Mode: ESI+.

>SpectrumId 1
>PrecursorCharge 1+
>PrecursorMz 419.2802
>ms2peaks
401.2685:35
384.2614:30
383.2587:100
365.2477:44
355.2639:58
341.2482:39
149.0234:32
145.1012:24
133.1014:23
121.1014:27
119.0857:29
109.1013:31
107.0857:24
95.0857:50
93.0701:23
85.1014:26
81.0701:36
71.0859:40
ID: The ion is C25H39O5+. tR 243 s.
Peak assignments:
  71.0859 C5H11+
  81.0701 C6H9+
  85.1014 C6H13+
  93.0701 C7H9+
  95.0857 C7H11+
  107.0857 C8H11+
  109.1013 C8H13+
  119.0857 C9H11+
  121.1014 C9H13+
  133.1014 C10H13+
  145.1012 C11H13+
  149.0234 C8H5O3+
  341.2482 C23H33O2+
  355.2639 C24H35O2+
  365.2477 C25H33O2+
  383.2587 C25H35O3+
  401.2685 C25H37O4+

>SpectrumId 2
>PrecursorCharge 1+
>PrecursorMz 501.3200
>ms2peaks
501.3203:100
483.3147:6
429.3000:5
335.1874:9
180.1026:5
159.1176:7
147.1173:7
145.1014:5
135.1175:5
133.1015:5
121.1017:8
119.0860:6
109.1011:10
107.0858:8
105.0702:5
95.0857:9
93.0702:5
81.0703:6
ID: The ion is C30H45O6+. tR 249 s.
Peak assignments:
  81.0703 C6H9+
  93.0702 C7H9+
  95.0857 C7H11+
  105.0702 C8H9+
  107.0858 C8H11+
  109.1011 C8H13+
  119.0860 C9H11+
  121.1017 C9H13+
  133.1015 C10H13+
  135.1175 C10H15+
  145.1014 C11H13+
  147.1173 C11H15+
  159.1176 C12H15+
  335.1874 C19H27O5+
  429.3000 C27H41O4+
  501.3203 precursor

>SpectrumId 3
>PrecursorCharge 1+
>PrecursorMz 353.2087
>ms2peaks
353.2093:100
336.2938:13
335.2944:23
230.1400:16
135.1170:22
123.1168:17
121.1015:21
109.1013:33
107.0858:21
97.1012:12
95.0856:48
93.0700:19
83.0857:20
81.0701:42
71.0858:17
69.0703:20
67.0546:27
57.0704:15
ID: C21H30NaO3+; most likely C21H30O3 as [M+Na]+. No structure assigned. tR 321 s.
Peak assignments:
  57.0704 C4H9+
  67.0546 C5H7+
  69.0703 C5H9+
  71.0858 C5H11+
  81.0701 C6H9+
  83.0857 C6H11+
  93.0700 C7H9+
  95.0856 C7H11+
  97.1012 C7H13+
  107.0858 C8H11+
  109.1013 C8H13+
  121.1015 C9H13+
  123.1168 C9H15+
  135.1170 C10H15+
  353.2093 precursor

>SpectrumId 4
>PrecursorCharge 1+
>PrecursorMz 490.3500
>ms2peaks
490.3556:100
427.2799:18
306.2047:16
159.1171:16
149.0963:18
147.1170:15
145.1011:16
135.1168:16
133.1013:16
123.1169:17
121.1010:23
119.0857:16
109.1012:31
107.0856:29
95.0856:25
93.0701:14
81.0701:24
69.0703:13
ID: The ion is C29H48NO5+. tR 257 s.
Peak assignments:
  69.0703 C5H9+
  81.0701 C6H9+
  93.0701 C7H9+
  95.0856 C7H11+
  107.0856 C8H11+
  109.1012 C8H13+
  119.0857 C9H11+
  121.1010 C9H13+
  123.1169 C9H15+
  133.1013 C10H13+
  135.1168 C10H15+
  145.1011 C11H13+
  147.1170 C11H15+
  149.0963 C10H13O+
  159.1171 C12H15+
  306.2047 C18H28NO3+
  490.3556 precursor

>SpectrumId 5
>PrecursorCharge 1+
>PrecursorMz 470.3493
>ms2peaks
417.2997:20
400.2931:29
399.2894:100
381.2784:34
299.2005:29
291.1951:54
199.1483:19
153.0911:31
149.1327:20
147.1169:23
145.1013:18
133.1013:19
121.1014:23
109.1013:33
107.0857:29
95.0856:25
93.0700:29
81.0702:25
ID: C26H48NO6+; most likely C26H44O6 as [M+NH4]+. No structure assigned. tR 280 s.
Peak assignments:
  81.0702 C6H9+
  93.0700 C7H9+
  95.0856 C7H11+
  107.0857 C8H11+
  109.1013 C8H13+
  121.1014 C9H13+
  133.1013 C10H13+
  145.1013 C11H13+
  147.1169 C11H15+
  149.1327 C11H17+
  153.0911 C9H13O2+
  199.1483 C15H19+
  381.2784 C26H37O2+
  399.2894 C26H39O3+
  417.2997 C26H41O4+

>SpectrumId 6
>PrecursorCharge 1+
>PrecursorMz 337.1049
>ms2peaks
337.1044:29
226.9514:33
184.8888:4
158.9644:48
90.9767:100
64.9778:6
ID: No annotation. tR 451 s.

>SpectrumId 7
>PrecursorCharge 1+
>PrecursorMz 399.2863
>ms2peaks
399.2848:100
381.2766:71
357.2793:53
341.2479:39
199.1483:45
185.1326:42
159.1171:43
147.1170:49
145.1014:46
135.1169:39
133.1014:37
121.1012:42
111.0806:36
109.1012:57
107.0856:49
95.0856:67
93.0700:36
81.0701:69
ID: Formula C24H40O3 ([M+Na]+), rings plus double bonds: 5. No structure assigned. tR 295 s.
Peak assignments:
  81.0701 C6H9+
  93.0700 C7H9+
  95.0856 C7H11+
  107.0856 C8H11+
  109.1012 C8H13+
  111.0806 C7H11O+
  121.1012 C9H13+
  133.1014 C10H13+
  135.1169 C10H15+
  145.1014 C11H13+
  147.1170 C11H15+
  159.1171 C12H15+
  185.1326 C14H17+
  199.1483 C15H19+
  357.2793 C24H37O2+
  381.2766 C24H38NaO2+
  399.2848 precursor

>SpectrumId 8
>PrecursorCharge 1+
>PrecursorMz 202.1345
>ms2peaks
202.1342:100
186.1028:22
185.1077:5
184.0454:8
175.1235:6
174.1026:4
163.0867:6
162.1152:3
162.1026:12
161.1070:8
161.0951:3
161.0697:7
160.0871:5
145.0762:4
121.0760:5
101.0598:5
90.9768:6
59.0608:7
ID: Ion formula probably C12H16N3+. tR 460 s.
Peak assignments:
  59.0608 C2H7N2+
  121.0760 C7H9N2+
  145.0762 C9H9N2+
  160.0871 C9H10N3+
  161.0951 C9H11N3+•
  161.1070 C10H13N2+
  162.1026 C9H12N3+
  162.1152 C10H14N2+•
  174.1026 C10H12N3+
  175.1235 C11H15N2+
  185.1077 C12H13N2+
  186.1028 C11H12N3+
  202.1342 precursor

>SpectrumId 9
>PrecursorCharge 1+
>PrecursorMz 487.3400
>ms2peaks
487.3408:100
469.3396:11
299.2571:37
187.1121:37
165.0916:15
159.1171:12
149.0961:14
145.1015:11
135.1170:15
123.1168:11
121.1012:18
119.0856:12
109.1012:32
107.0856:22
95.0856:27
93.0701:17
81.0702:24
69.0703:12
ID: Ion formula probably C30H47O5+. tR 305 s.
Peak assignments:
  69.0703 C5H9+
  81.0702 C6H9+
  93.0701 C7H9+
  95.0856 C7H11+
  107.0856 C8H11+
  109.1012 C8H13+
  119.0856 C9H11+
  121.1012 C9H13+
  123.1168 C9H15+
  135.1170 C10H15+
  145.1015 C11H13+
  149.0961 C10H13O+
  159.1171 C12H15+
  165.0916 C10H13O2+
  187.1121 C13H15O+
  299.2571 C18H35O3+
  487.3408 precursor

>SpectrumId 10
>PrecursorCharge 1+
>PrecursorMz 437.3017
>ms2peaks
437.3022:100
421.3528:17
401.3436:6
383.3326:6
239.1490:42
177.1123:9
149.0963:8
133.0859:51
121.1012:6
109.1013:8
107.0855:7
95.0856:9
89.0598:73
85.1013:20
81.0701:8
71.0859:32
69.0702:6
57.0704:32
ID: The ion is C27H42NaO3+. Another ion of the same compound would help confirm this. tR 330 s.
Peak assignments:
  57.0704 C4H9+
  69.0702 C5H9+
  71.0859 C5H11+
  81.0701 C6H9+
  85.1013 C6H13+
  95.0856 C7H11+
  107.0855 C8H11+
  109.1013 C8H13+
  121.1012 C9H13+
  149.0963 C10H13O+
  437.3022 precursor

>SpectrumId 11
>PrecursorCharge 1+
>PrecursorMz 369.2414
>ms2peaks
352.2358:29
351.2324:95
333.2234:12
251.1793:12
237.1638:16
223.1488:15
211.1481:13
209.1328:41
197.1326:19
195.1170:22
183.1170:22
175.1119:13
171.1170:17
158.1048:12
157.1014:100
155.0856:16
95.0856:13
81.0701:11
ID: Level 3: related to the [M+H-H2O]+ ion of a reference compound, CC(C=CC(=O)O)C1CCC2C3C(O)CC4CC(O)CCC4(C)C3CCC12C, with -H4 (-4.0313 Da). (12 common, 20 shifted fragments) That gives C24H33O3+. The formula is firmer than the structure. tR 197 s.
Peak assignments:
  95.0856 C7H11+
  155.0856 C12H11+
  157.1014 C12H13+
  171.1170 C13H15+
  183.1170 C14H15+
  195.1170 C15H15+
  197.1326 C15H17+
  209.1328 C16H17+
  211.1481 C16H19+
  223.1488 C17H19+
  237.1638 C18H21+
  251.1793 C19H23+
  333.2234 C24H29O+
  351.2324 C24H31O2+

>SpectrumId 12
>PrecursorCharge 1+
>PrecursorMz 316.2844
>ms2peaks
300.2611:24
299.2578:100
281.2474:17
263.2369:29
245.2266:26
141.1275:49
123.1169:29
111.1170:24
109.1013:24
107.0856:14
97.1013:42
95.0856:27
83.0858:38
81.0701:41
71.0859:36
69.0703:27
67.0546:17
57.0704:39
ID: The ion is C18H38NO3+. tR 328 s.
Peak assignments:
  57.0704 C4H9+
  67.0546 C5H7+
  69.0703 C5H9+
  71.0859 C5H11+
  81.0701 C6H9+
  83.0858 C6H11+
  95.0856 C7H11+
  97.1013 C7H13+
  107.0856 C8H11+
  109.1013 C8H13+
  111.1170 C8H15+
  123.1169 C9H15+
  141.1275 C9H17O+
  245.2266 C18H29+
  263.2369 C18H31O+
  281.2474 C18H33O2+
  299.2578 C18H35O3+

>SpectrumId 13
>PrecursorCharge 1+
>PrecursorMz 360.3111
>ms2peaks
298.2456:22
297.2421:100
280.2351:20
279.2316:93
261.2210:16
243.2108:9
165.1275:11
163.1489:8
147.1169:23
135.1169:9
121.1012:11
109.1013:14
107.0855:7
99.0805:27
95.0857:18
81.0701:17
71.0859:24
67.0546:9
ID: C20H42NO4+; most likely C20H38O4 as [M+NH4]+. No structure assigned. tR 294 s.
Peak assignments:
  67.0546 C5H7+
  71.0859 C5H11+
  81.0701 C6H9+
  95.0857 C7H11+
  99.0805 C6H11O+
  107.0855 C8H11+
  109.1013 C8H13+
  121.1012 C9H13+
  135.1169 C10H15+
  147.1169 C11H15+
  163.1489 C12H19+
  165.1275 C11H17O+
  243.2108 C18H27+
  261.2210 C18H29O+
  279.2316 C18H31O2+
  297.2421 C18H33O3+

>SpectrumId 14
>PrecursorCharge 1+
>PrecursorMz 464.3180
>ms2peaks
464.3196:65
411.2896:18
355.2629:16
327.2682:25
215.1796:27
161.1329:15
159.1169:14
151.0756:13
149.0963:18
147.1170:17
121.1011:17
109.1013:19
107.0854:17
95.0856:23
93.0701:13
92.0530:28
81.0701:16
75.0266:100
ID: Ion formula probably C27H46NO3S+. tR 281 s.
Peak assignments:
  75.0266 C3H7S+
  81.0701 C6H9+
  92.0530 C3H10NS+
  93.0701 C7H9+
  95.0856 C7H11+
  107.0854 C8H11+
  109.1013 C8H13+
  121.1011 C9H13+
  147.1170 C11H15+
  149.0963 C10H13O+
  151.0756 C9H11O2+
  159.1169 C12H15+
  161.1329 C12H17+
  215.1796 C16H23+
  327.2682 C23H35O+
  355.2629 C24H35O2+
  464.3196 precursor

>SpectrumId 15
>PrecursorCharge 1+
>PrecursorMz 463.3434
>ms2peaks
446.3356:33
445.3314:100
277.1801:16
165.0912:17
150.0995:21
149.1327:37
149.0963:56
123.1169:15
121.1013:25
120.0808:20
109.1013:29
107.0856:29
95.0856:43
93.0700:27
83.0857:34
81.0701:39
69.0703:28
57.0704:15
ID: Level 4: C28H47O5+. tR 317 s.
Peak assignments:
  57.0704 C4H9+
  69.0703 C5H9+
  81.0701 C6H9+
  83.0857 C6H11+
  93.0700 C7H9+
  95.0856 C7H11+
  107.0856 C8H11+
  109.1013 C8H13+
  121.1013 C9H13+
  123.1169 C9H15+
  149.0963 C10H13O+
  149.1327 C11H17+
  165.0912 C10H13O2+
  277.1801 C17H25O3+
  445.3314 C28H45O4+

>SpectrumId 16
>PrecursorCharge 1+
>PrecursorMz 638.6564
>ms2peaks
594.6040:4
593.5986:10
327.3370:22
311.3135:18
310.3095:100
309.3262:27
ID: Unknown. tR 368 s.

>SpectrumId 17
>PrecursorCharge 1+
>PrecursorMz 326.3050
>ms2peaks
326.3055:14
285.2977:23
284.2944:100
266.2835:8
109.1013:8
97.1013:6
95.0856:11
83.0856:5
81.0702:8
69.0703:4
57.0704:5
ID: The ion is C20H40NO2+. tR 345 s.
Peak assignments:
  57.0704 C4H9+
  69.0703 C5H9+
  81.0702 C6H9+
  83.0856 C6H11+
  95.0856 C7H11+
  97.1013 C7H13+
  109.1013 C8H13+
  266.2835 C18H36N+
  284.2944 C18H38NO+
  326.3055 precursor

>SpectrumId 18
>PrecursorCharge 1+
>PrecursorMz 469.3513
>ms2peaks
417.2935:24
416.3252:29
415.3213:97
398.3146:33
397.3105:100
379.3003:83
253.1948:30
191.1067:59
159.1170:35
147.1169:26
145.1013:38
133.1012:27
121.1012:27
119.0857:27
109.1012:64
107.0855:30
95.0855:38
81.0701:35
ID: C27H49O6+; most likely C27H48O6 as [M+H]+. No structure assigned. Class: Steroids and steroid derivatives. tR 235 s.
Peak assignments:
  81.0701 C6H9+
  95.0855 C7H11+
  107.0855 C8H11+
  109.1012 C8H13+
  119.0857 C9H11+
  121.1012 C9H13+
  133.1012 C10H13+
  145.1013 C11H13+
  147.1169 C11H15+
  159.1170 C12H15+
  191.1067 C12H15O2+
  253.1948 C19H25+
  379.3003 C27H39O+
  397.3105 C27H41O2+
  415.3213 C27H43O3+

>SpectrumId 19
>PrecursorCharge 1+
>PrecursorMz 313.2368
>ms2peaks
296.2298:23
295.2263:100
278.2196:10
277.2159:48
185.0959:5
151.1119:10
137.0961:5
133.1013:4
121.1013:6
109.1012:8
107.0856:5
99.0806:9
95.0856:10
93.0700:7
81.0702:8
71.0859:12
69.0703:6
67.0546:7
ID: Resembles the [M+H-H2O]+ spectrum of FA 18:1;O2 (m/z 297.2424); the precursor differs by +O. (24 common, 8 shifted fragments) Ion formula C18H33O4+. Treat the relationship as a lead only. tR 304 s.
Peak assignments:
  67.0546 C5H7+
  69.0703 C5H9+
  71.0859 C5H11+
  81.0702 C6H9+
  93.0700 C7H9+
  95.0856 C7H11+
  99.0806 C6H11O+
  107.0856 C8H11+
  109.1012 C8H13+
  121.1013 C9H13+
  133.1013 C10H13+
  137.0961 C9H13O+
  151.1119 C10H15O+
  277.2159 C18H29O2+
  295.2263 C18H31O3+

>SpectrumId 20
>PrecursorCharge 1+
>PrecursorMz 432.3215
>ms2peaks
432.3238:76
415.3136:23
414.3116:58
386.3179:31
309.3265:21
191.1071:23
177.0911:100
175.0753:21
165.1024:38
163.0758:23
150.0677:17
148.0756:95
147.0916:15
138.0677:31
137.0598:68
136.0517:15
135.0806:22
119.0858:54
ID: Level 4: C25H41N3O3 | [M+H]+. tR 354 s.
Peak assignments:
  119.0858 C9H11+
  135.0806 C9H11O+
  137.0598 C8H9O2+
  138.0677 C8H10O2+•
  147.0916 C9H11N2+
  148.0756 C9H10NO+
  150.0677 C9H10O2+•
  163.0758 C10H11O2+
  165.1024 C9H13N2O+
  175.0753 C11H11O2+
  177.0911 C11H13O2+
  191.1071 C12H15O2+
  386.3179 C24H40N3O+
  414.3116 C25H40N3O2+
  432.3238 precursor

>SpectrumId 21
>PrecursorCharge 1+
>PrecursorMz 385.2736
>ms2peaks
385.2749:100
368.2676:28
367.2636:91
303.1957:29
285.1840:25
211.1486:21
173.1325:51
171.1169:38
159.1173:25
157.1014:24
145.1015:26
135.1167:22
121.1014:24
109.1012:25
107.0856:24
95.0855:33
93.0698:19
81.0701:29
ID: Level 3: related to the [M+H-2H2O]+ ion of Muricholic acid, CC(CCC(=O)O)C1CCC2C3C(O)C(O)C4CC(O)CCC4(C)C3CCC12C, with +C (+12.0000 Da). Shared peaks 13, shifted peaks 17. Ion formula C25H37O3+. The link is tentative. tR 265 s.
Peak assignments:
  81.0701 C6H9+
  93.0698 C7H9+
  95.0855 C7H11+
  107.0856 C8H11+
  109.1012 C8H13+
  121.1014 C9H13+
  135.1167 C10H15+
  145.1015 C11H13+
  157.1014 C12H13+
  159.1173 C12H15+
  171.1169 C13H15+
  173.1325 C13H17+
  211.1486 C16H19+
  367.2636 C25H35O2+
  385.2749 precursor

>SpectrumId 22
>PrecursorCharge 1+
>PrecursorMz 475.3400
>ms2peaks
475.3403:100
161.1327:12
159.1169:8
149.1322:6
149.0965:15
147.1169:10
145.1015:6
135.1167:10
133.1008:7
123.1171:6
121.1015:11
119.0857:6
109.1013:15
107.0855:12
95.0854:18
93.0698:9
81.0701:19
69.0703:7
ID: C27H48NaO5+; most likely C27H48O5 as [M+Na]+. No structure assigned. Class: Steroids and steroid derivatives. Another ion of the same compound would help confirm this. tR 264 s.
Peak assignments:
  69.0703 C5H9+
  81.0701 C6H9+
  93.0698 C7H9+
  95.0854 C7H11+
  107.0855 C8H11+
  109.1013 C8H13+
  119.0857 C9H11+
  121.1015 C9H13+
  123.1171 C9H15+
  133.1008 C10H13+
  135.1167 C10H15+
  145.1015 C11H13+
  147.1169 C11H15+
  149.0965 C10H13O+
  149.1322 C11H17+
  159.1169 C12H15+
  161.1327 C12H17+
  475.3403 precursor

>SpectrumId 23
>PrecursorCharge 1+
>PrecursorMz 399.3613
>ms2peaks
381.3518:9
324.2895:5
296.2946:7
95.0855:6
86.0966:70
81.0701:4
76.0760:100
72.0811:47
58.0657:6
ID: C23H47N2O3+; most likely C23H46N2O3 as [M+H]+. No structure assigned. tR 329 s.
Peak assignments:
  58.0657 C3H8N+
  72.0811 C4H10N+
  76.0760 C3H10NO+
  81.0701 C6H9+
  86.0966 C5H12N+
  95.0855 C7H11+
  296.2946 C19H38NO+
  324.2895 C20H38NO2+

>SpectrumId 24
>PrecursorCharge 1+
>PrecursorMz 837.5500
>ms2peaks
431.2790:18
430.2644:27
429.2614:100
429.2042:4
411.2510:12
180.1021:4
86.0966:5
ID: Unassigned. tR 236 s.

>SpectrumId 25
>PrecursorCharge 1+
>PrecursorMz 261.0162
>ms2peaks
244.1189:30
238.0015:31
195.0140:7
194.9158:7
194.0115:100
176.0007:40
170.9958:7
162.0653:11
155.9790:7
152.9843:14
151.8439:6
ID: No confident match or formula. tR 383 s.

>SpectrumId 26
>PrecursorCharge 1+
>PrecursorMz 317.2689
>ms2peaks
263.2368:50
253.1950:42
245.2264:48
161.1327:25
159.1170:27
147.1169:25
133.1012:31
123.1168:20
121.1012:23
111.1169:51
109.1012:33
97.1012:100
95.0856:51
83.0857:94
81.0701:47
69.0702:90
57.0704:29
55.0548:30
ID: C18H37O4+; most likely C18H36O4 as [M+H]+. No structure assigned. tR 282 s.
Peak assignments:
  55.0548 C4H7+
  57.0704 C4H9+
  69.0702 C5H9+
  81.0701 C6H9+
  83.0857 C6H11+
  95.0856 C7H11+
  97.1012 C7H13+
  109.1012 C8H13+
  111.1169 C8H15+
  121.1012 C9H13+
  123.1168 C9H15+
  133.1012 C10H13+
  147.1169 C11H15+
  159.1170 C12H15+
  161.1327 C12H17+
  245.2264 C18H29+
  263.2368 C18H31O+

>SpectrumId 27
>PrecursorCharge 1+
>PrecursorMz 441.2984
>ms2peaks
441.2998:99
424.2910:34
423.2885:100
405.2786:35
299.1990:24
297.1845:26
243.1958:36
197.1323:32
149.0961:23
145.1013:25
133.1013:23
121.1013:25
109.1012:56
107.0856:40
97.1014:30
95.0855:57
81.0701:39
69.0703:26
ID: The ion is C28H41O4+. tR 261 s.
Peak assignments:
  69.0703 C5H9+
  81.0701 C6H9+
  95.0855 C7H11+
  97.1014 C7H13+
  107.0856 C8H11+
  109.1012 C8H13+
  121.1013 C9H13+
  133.1013 C10H13+
  145.1013 C11H13+
  149.0961 C10H13O+
  197.1323 C15H17+
  243.1958 C14H27O3+
  297.1845 C20H25O2+
  299.1990 C20H27O2+
  405.2786 C28H37O2+
  423.2885 C28H39O3+
  441.2998 precursor

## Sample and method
Sample origin: Rattus norvegicus
Instrument: Q Exactive
Study design: Fecal metabolomics of male Sprague Dawley rats fed a control diet or a prebiotic diet (galactooligosaccharides and polydextrose) over several weeks. Samples were collected at two research sites, alongside environmental and blank controls.
Material: feces
Dataset: ONR RatStudy
